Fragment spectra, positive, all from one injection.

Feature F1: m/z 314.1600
**s (> 25 %)** 157.086 [C8H13O3+]
**m (5–25 %)** 85.028 [C4H5O2+], 93.070 [C7H9+], 95.086 [C7H11+], 101.060 [C5H9O2+], 103.039 [C4H7O3+], 111.080 [C7H11O+], 112.112 [C7H14N+], 139.075 [C8H11O2+], 158.117 [C8H16NO2+], 212.165 [C12H22NO2+], 240.159 [C13H22NO3+]
**w (≤ 5 %)** 83.085, 86.097, 105.070, 113.060, 196.097, 240.123, 268.154, 272.149, 286.192, 314.163 [C15H24NO6+ (precursor)]
-> The ion is C15H24NO6+. Eluted at 540 s.

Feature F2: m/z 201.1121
**s (> 25 %)** 83.049 [C5H7O+], 101.060 [C5H9O2+], 111.044 [C6H7O2+], 129.055 [C6H9O3+], 141.091 [C8H13O2+]
**m (5–25 %)** 81.070 [C6H9+], 87.044 [C4H7O2+], 131.974, 183.102 [C10H15O3+], 201.112 [C10H17O4+ (precursor)]
**w (≤ 5 %)** 79.054, 95.085, 113.963, 123.081, 127.039, 137.096, 143.071, 149.985, 155.974, 156.983, 159.969, 177.980
-> The ion is C10H17O4+. Eluted at 559 s.

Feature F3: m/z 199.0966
**s (> 25 %)** 127.039 [C6H7O3+], 199.096 [C10H15O4+ (precursor)]
**m (5–25 %)** 99.044 [C5H7O2+], 125.002, 139.075 [C8H11O2+], 145.050 [C6H9O4+], 163.075 [C10H11O2+], 181.086 [C10H13O3+]
**w (≤ 5 %)** 91.054, 100.076, 101.023, 106.992, 111.081, 125.060, 125.096, 129.054, 135.080, 153.091, 157.086, 158.003, 176.013
-> Ion C10H15O4+, likely [M+H]+ of C10H14O4; structure open. Eluted at 538 s.

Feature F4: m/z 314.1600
**s (> 25 %)** 157.086 [C8H13O3+], 212.164 [C12H22NO2+]
**m (5–25 %)** 93.070 [C7H9+], 95.086 [C7H11+], 101.060 [C5H9O2+], 103.039 [C4H7O3+], 111.081 [C7H11O+], 112.112 [C7H14N+], 139.075 [C8H11O2+], 173.060, 175.075, 205.086 [C12H13O3+], 240.160 [C13H22NO3+], 296.185
**w (≤ 5 %)** 85.028, 86.096, 115.076, 137.123, 222.113 [C12H16NO3+], 268.153
-> The ion is C15H24NO6+. Eluted at 555 s.

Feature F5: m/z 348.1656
**s (> 25 %)** 101.060 [C5H9O2+], 111.044 [C6H7O2+], 113.060 [C6H9O2+], 115.075 [C6H11O2+], 185.081 [C9H13O4+], 313.128 [C15H21O7+]
**m (5–25 %)** 85.028 [C4H5O2+], 85.065 [C5H9O+], 113.023 [C5H5O3+], 129.054 [C6H9O3+], 131.070 [C6H11O3+], 141.091 [C8H13O2+], 171.065 [C8H11O4+]
**w (≤ 5 %)** 83.050, 95.049, 125.059, 143.069, 213.076, 241.107 [C12H17O5+], 259.117 [C12H19O6+], 307.115, 313.163
-> Ion C15H26NO8+, likely [M+NH4]+ of C15H22O8; structure open. Eluted at 530 s.

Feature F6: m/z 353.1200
**s (> 25 %)** 207.063 [C9H12NaO4+], 353.120 [C15H22NaO8+ (precursor)]
**m (5–25 %)** 151.037 [C6H8NaO3+], 169.047 [C6H10NaO4+]
**w (≤ 5 %)** 91.055 [C7H7+], 103.034, 114.006, 148.076, 153.052, 186.995, 281.100 [C12H18NaO6+], 313.083, 340.314
-> Ion C15H22NaO8+, likely [M+Na]+ of C15H22O8; structure open. Eluted at 525 s.

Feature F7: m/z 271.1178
**s (> 25 %)** 111.044 [C6H7O2+], 129.054 [C6H9O3+], 143.070 [C7H11O3+]
**m (5–25 %)** 83.049 [C5H7O+], 101.060 [C5H9O2+], 115.039 [C5H7O3+], 151.076 [C9H11O2+], 179.070 [C10H11O3+], 193.086 [C11H13O3+], 197.081 [C10H13O4+], 211.097 [C11H15O4+], 253.107 [C13H17O5+]
**w (≤ 5 %)** 87.044, 99.044, 109.065, 113.060, 123.081, 139.075, 207.101, 221.080, 225.113, 239.092
-> Ion formula probably C13H19O6+. Eluted at 550 s.

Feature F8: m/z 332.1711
**s (> 25 %)** 157.086 [C8H13O3+]
**m (5–25 %)** 93.070 [C7H9+], 95.086 [C7H11+], 103.039 [C4H7O3+], 111.080 [C7H11O+], 112.112 [C7H14N+], 139.075 [C8H11O2+], 212.165 [C12H22NO2+], 240.160 [C13H22NO3+], 314.159 [C15H24NO6+]
**w (≤ 5 %)** 83.085, 85.028 [C4H5O2+], 101.059 [C5H9O2+], 158.118, 196.097 [C10H14NO3+], 214.086, 268.154, 286.164
-> The ion is C15H26NO7+. Eluted at 545 s.

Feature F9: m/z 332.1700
**s (> 25 %)** 157.086 [C8H13O3+]
**m (5–25 %)** 93.070 [C7H9+], 97.028 [C5H5O2+], 101.060 [C5H9O2+], 103.039 [C4H7O3+], 111.080 [C7H11O+], 115.039 [C5H7O3+], 129.055 [C6H9O3+], 139.075 [C8H11O2+], 201.112 [C10H17O4+], 212.164 [C12H22NO2+], 240.160 [C13H22NO3+], 268.154 [C14H22NO4+], 314.160 [C15H24NO6+]
**w (≤ 5 %)** 85.028, 95.086, 111.044, 112.112, 115.075, 169.086, 187.097, 196.097
-> The ion is C15H26NO7+. Another ion of the same compound would help confirm this. Eluted at 555 s.

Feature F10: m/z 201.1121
**s (> 25 %)** 83.049 [C5H7O+], 101.060 [C5H9O2+], 111.044 [C6H7O2+], 129.055 [C6H9O3+], 141.091 [C8H13O2+]
**m (5–25 %)** 81.070 [C6H9+], 87.044 [C4H7O2+], 97.028 [C5H5O2+], 127.039 [C6H7O3+], 131.974, 183.101 [C10H15O3+], 201.112 [C10H17O4+ (precursor)]
**w (≤ 5 %)** 79.054, 95.085, 99.044, 113.060, 115.075, 115.980, 123.081, 149.985, 177.979
-> The ion is C10H17O4+. Eluted at 549 s.

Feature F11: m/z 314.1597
**s (> 25 %)** 157.086 [C8H13O3+]
**m (5–25 %)** 93.070 [C7H9+], 95.086 [C7H11+], 101.060 [C5H9O2+], 103.039 [C4H7O3+], 111.080 [C7H11O+], 112.112 [C7H14N+], 137.060 [C8H9O2+], 139.076 [C8H11O2+], 179.071 [C10H11O3+], 196.097 [C10H14NO3+], 197.080, 212.164 [C12H22NO2+], 240.159 [C13H22NO3+], 314.164
**w (≤ 5 %)** 85.029 [C4H5O2+], 113.058, 158.118, 165.055, 224.096, 268.155, 286.165
-> The ion is C15H24NO6+. Eluted at 548 s.

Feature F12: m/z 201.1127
**s (> 25 %)** 83.049 [C5H7O+], 101.060 [C5H9O2+], 111.044 [C6H7O2+], 129.055 [C6H9O3+], 141.091 [C8H13O2+]
**m (5–25 %)** 81.070 [C6H9+], 87.044 [C4H7O2+], 97.029 [C5H5O2+], 131.974, 183.102 [C10H15O3+], 201.112 [C10H17O4+ (precursor)]
**w (≤ 5 %)** 79.054, 95.086, 101.023, 114.055, 123.080, 127.039, 128.950, 149.984, 159.969, 177.979
-> The ion is C10H17O4+. Eluted at 554 s.

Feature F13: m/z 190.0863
**s (> 25 %)** 130.065 [C9H8N+]
**m (5–25 %)** 172.076 [C11H10NO+], 190.086 [C11H12NO2+ (precursor)]
-> Ion C11H12NO2+, likely [M+H]+ of C11H11NO2; structure open. Eluted at 558 s.
Possible structures for C11H11NO2 [M+H]+ (probability): Indole-3-propionic acid, O=C(O)CCc1c[nH]c2ccccc12 (0.30); 2-(1,2-dihydroquinolin-2-yl)acetic acid, O=C(O)CC1C=Cc2ccccc2N1 (0.03); none of these (0.67)

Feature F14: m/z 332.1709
**s (> 25 %)** 101.060 [C5H9O2+], 157.086 [C8H13O3+], 186.112 [C9H16NO3+], 214.107 [C10H16NO4+], 258.170 [C13H24NO4+], 268.155 [C14H22NO4+], 286.164 [C14H24NO5+]
**m (5–25 %)** 95.049 [C6H7O+], 111.044 [C6H7O2+], 113.060 [C6H9O2+], 130.050 [C5H8NO3+], 143.070 [C7H11O3+], 146.045 [C5H8NO4+], 158.045 [C6H8NO4+], 158.118 [C8H16NO2+], 183.101 [C10H15O3+], 196.097 [C10H14NO3+], 198.112 [C10H16NO3+], 202.086 [C12H12NO2+]
**w (≤ 5 %)** 111.080 [C7H11O+], 114.063, 320.326
-> The ion is C15H26NO7+. Eluted at 534 s.

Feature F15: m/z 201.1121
**s (> 25 %)** 83.049 [C5H7O+], 101.060 [C5H9O2+], 111.044 [C6H7O2+], 129.054 [C6H9O3+], 141.091 [C8H13O2+]
**m (5–25 %)** 81.070 [C6H9+], 87.044 [C4H7O2+], 131.974, 183.102 [C10H15O3+], 201.112 [C10H17O4+ (precursor)]
**w (≤ 5 %)** 95.086, 99.044, 123.081, 141.958, 146.962, 147.066, 149.985, 154.137, 155.975, 159.970, 176.798, 177.980
-> The ion is C10H17O4+. Eluted at 525 s.

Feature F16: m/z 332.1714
**s (> 25 %)** 157.086 [C8H13O3+]
**m (5–25 %)** 93.070 [C7H9+], 101.060 [C5H9O2+], 103.039 [C4H7O3+], 111.080 [C7H11O+], 112.112 [C7H14N+], 139.075 [C8H11O2+], 186.039 [C7H8NO5+], 212.165 [C12H22NO2+], 240.160 [C13H22NO3+], 254.102 [C12H16NO5+], 314.160 [C15H24NO6+]
**w (≤ 5 %)** 83.085, 85.029 [C4H5O2+], 95.085 [C7H11+], 110.096, 158.118, 196.097, 214.086, 260.091, 268.155, 286.164
-> Ion C15H26NO7+, likely [M+H]+ of C15H25NO7; structure open. Eluted at 524 s.

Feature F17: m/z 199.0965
**s (> 25 %)** 127.039 [C6H7O3+], 199.096 [C10H15O4+ (precursor)]
**m (5–25 %)** 99.044 [C5H7O2+], 100.076, 106.992, 125.002, 139.075 [C8H11O2+], 145.049 [C6H9O4+], 158.003, 181.086 [C10H13O3+]
**w (≤ 5 %)** 91.054, 92.057, 97.008, 107.085, 111.044, 111.080, 125.060, 135.079, 153.091, 157.085, 163.075 [C10H11O2+], 176.013
-> Ion C10H15O4+, likely [M+H]+ of C10H14O4; structure open. Eluted at 527 s.

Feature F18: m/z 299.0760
**s (> 25 %)** 111.007 [C5H3O3+], 111.044 [C6H7O2+], 143.034 [C6H7O4+], 155.034 [C7H7O4+], 171.029 [C7H7O5+], 239.055 [C11H11O6+]
**m (5–25 %)** 83.013 [C4H3O2+], 129.018 [C5H5O4+], 129.054 [C6H9O3+], 139.002, 179.033, 209.101, 221.044 [C11H9O5+], 227.110
**w (≤ 5 %)** 83.049, 91.028, 181.106, 191.221, 208.096, 211.061 [C10H11O5+], 281.066 [C13H13O7+], 299.074 [C13H15O8+ (precursor)]
-> Ion formula probably C13H15O8+. Eluted at 521 s.

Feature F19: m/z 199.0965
**s (> 25 %)** 127.039 [C6H7O3+], 199.096 [C10H15O4+ (precursor)]
**m (5–25 %)** 99.044 [C5H7O2+], 139.075 [C8H11O2+], 145.049 [C6H9O4+], 163.075 [C10H11O2+], 181.086 [C10H13O3+]
**w (≤ 5 %)** 81.034, 83.049, 101.023, 107.085, 111.080, 121.065, 125.060, 125.096, 129.054, 135.080, 153.091, 157.086
-> Ion C10H15O4+, likely [M+H]+ of C10H14O4; structure open. Eluted at 533 s.

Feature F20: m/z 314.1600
**s (> 25 %)** 157.086 [C8H13O3+]
**m (5–25 %)** 85.029 [C4H5O2+], 93.070 [C7H9+], 95.086 [C7H11+], 101.060 [C5H9O2+], 103.039 [C4H7O3+], 111.081 [C7H11O+], 112.112 [C7H14N+], 139.075 [C8H11O2+], 183.113, 196.097 [C10H14NO3+], 212.164 [C12H22NO2+], 240.159 [C13H22NO3+], 314.164
**w (≤ 5 %)** 83.086, 110.096, 111.044, 115.051, 158.118, 209.230, 242.103, 268.153
-> The ion is C15H24NO6+. Eluted at 523 s.

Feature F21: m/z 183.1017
**s (> 25 %)** 81.070 [C6H9+], 111.044 [C6H7O2+], 113.964, 123.080 [C8H11O+], 131.974, 141.091 [C8H13O2+]
**m (5–25 %)** 79.054 [C6H7+], 83.049 [C5H7O+], 87.044 [C4H7O2+], 90.948, 95.086 [C7H11+], 97.065 [C6H9O+], 99.044 [C5H7O2+], 99.081 [C6H11O+], 125.060 [C7H9O2+], 129.055 [C6H9O3+], 141.959, 159.969, 165.091 [C10H13O2+], 183.102 [C10H15O3+ (precursor)]
**w (≤ 5 %)** 137.096 [C9H13O+], 148.977
-> The ion is C10H15O3+. Eluted at 529 s.

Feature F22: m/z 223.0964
**s (> 25 %)** 85.065 [C5H9O+], 95.049 [C6H7O+], 111.044 [C6H7O2+], 113.060 [C6H9O2+]
**m (5–25 %)** 81.034 [C5H5O+], 109.028 [C6H5O2+]
**w (≤ 5 %)** 83.049 [C5H7O+], 151.039, 177.054, 205.049, 223.097 [C12H15O4+ (precursor)]
-> Ion C12H15O4+, likely [M+H]+ of C12H14O4; structure open. Eluted at 548 s.
Possible structures for C12H14O4 [M+H]+ (probability): (4-hydroxyphenyl) 6-oxohexanoate, O=CCCCCC(=O)Oc1ccc(O)cc1 (0.07); CC(=O)CCCC(=O)Oc1cccc(O)c1 (in silico) (0.04); CC(=O)CCCC(=O)Oc1ccc(O)cc1 (in silico) (0.03); none of these (0.86)

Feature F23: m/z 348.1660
**s (> 25 %)** 101.060 [C5H9O2+], 111.044 [C6H7O2+], 113.023 [C5H5O3+], 113.060 [C6H9O2+], 115.075 [C6H11O2+], 131.070 [C6H11O3+], 141.091 [C8H13O2+], 185.081 [C9H13O4+], 313.127 [C15H21O7+], 313.164
**m (5–25 %)** 85.028 [C4H5O2+], 85.065 [C5H9O+], 95.049 [C6H7O+], 129.054 [C6H9O3+], 171.065 [C8H11O4+], 183.101 [C10H15O3+], 241.107 [C12H17O5+], 259.118 [C12H19O6+]
**w (≤ 5 %)** 125.060, 153.054, 199.059, 213.075
-> Ion C15H26NO8+, likely [M+NH4]+ of C15H22O8; structure open. Eluted at 535 s.

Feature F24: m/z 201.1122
**s (> 25 %)** 83.049 [C5H7O+], 101.060 [C5H9O2+], 111.044 [C6H7O2+], 129.055 [C6H9O3+], 141.091 [C8H13O2+]
**m (5–25 %)** 81.070 [C6H9+], 87.044 [C4H7O2+], 131.974, 183.102 [C10H15O3+], 201.112 [C10H17O4+ (precursor)]
**w (≤ 5 %)** 79.054, 101.023, 113.964, 123.080, 127.075, 147.065, 149.985, 159.969, 177.956, 177.979
-> The ion is C10H17O4+. Eluted at 520 s.

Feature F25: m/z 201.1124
**s (> 25 %)** 83.049 [C5H7O+], 101.060 [C5H9O2+], 111.044 [C6H7O2+], 129.055 [C6H9O3+], 141.091 [C8H13O2+]
**m (5–25 %)** 81.070 [C6H9+], 87.044 [C4H7O2+], 131.974, 183.101 [C10H15O3+], 201.111 [C10H17O4+ (precursor)]
**w (≤ 5 %)** 79.054, 79.115, 90.948, 99.044, 137.096, 143.071, 149.984, 153.057, 155.975, 159.969, 173.117, 177.980
-> The ion is C10H17O4+. Eluted at 543 s.

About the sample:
Sample origin: Serratia plymuthica
Mass spectrometer: Q-Exactive
Preparation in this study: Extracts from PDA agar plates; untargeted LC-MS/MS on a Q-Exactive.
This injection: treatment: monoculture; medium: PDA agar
Dataset: Fusarium - Serratia Interaction
Tags: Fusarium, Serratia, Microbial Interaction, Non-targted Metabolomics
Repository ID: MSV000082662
